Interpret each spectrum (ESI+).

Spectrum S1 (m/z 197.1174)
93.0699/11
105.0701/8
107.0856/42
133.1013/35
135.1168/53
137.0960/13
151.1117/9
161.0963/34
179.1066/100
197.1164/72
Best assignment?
Level 2: Loliolide | C11H16O3 | [M+H]+ | CC1(C)CC(O)CC2(C)OC(=O)C=C12. Observed at 162 s.
Peak formulas, by exact mass: 93.0699 C7H9+; 105.0701 C8H9+; 107.0856 C8H11+; 133.1013 C10H13+; 135.1168 C10H15+; 137.0960 C9H13O+; 151.1117 C10H15O+; 161.0963 C11H13O+; 179.1066 C11H15O2+; 197.1164 precursor

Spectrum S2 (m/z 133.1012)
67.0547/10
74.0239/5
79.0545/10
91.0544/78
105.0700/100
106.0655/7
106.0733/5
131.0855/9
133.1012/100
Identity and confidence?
Composition C10H13+; not identified further. Possibly formed in the source. Observed at 162 s.
Peak formulas, by exact mass: 67.0547 C5H7+; 79.0545 C6H7+; 91.0544 C7H7+; 105.0700 C8H9+; 133.1012 precursor

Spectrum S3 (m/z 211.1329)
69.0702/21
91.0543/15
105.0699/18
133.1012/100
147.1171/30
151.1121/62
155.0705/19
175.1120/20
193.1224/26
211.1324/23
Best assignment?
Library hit: Jasmonic acid; C12H18O3; [M+H]+; CCC=CCC1C(=O)CCC1CC(=O)O. Observed at 163 s.
Peak formulas, by exact mass: 69.0702 C5H9+; 91.0543 C7H7+; 105.0699 C8H9+; 133.1012 C10H13+; 147.1171 C11H15+; 151.1121 C10H15O+; 155.0705 C8H11O3+; 175.1120 C12H15O+; 193.1224 C12H17O2+; 211.1324 precursor

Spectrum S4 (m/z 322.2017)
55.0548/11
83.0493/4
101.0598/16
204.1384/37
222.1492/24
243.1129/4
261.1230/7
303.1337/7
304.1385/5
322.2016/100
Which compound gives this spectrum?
Composition C18H28NO4+; not identified further. Observed at 167 s.
Peak formulas, by exact mass: 55.0548 C4H7+; 83.0493 C5H7O+; 101.0598 C5H9O2+; 204.1384 C13H18NO+; 222.1492 C13H20NO2+; 322.2016 precursor

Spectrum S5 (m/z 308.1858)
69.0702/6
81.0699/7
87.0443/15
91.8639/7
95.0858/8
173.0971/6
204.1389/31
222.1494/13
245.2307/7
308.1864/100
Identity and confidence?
Composition C17H26NO4+; not identified further. Observed at 167 s.
Peak formulas, by exact mass: 69.0702 C5H9+; 81.0699 C6H9+; 87.0443 C4H7O2+; 95.0858 C7H11+; 173.0971 C12H13O+; 204.1389 C13H18NO+; 222.1494 C13H20NO2+; 308.1864 precursor

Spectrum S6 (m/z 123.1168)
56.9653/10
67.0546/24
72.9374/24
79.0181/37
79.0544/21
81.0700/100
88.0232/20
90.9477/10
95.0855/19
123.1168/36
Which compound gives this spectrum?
Composition C9H15+; not identified further. Observed at 172 s.
Peak formulas, by exact mass: 67.0546 C5H7+; 79.0544 C6H7+; 81.0700 C6H9+; 95.0855 C7H11+; 123.1168 precursor

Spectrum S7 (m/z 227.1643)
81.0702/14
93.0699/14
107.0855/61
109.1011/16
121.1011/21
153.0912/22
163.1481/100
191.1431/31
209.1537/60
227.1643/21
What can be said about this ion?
Ion C13H23O3+, likely [M+H]+ of C13H22O3; structure open. Observed at 174 s.
Peak formulas, by exact mass: 81.0702 C6H9+; 93.0699 C7H9+; 107.0855 C8H11+; 109.1011 C8H13+; 121.1011 C9H13+; 153.0912 C9H13O2+; 163.1481 C12H19+; 191.1431 C13H19O+; 209.1537 C13H21O2+; 227.1643 precursor

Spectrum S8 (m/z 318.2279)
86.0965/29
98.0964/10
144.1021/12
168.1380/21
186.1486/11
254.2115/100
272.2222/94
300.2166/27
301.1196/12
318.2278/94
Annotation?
Ion C16H32NO5+, likely [M+H]+ of C16H31NO5; structure open. Class: Carboxylic acids and derivatives. Observed at 177 s.
Peak formulas, by exact mass: 86.0965 C5H12N+; 98.0964 C6H12N+; 144.1021 C7H14NO2+; 168.1380 C10H18NO+; 186.1486 C10H20NO2+; 254.2115 C15H28NO2+; 272.2222 C15H30NO3+; 300.2166 C16H30NO4+; 318.2278 precursor

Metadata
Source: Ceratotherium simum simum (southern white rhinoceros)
Mass spectrometer: Q Exactive
Preparation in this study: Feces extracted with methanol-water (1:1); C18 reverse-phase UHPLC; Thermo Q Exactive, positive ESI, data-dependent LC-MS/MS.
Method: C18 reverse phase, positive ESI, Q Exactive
Latitude and longitude as deposited: 32.88 N, 117.23 W
Sex: female
Setting: zoo
Material: feces
Extract: methanol-water (1:1)
Health: healthy
Dataset: SD Zoo - Rhino fecal samples 2019
Tags: Rhino, fecal
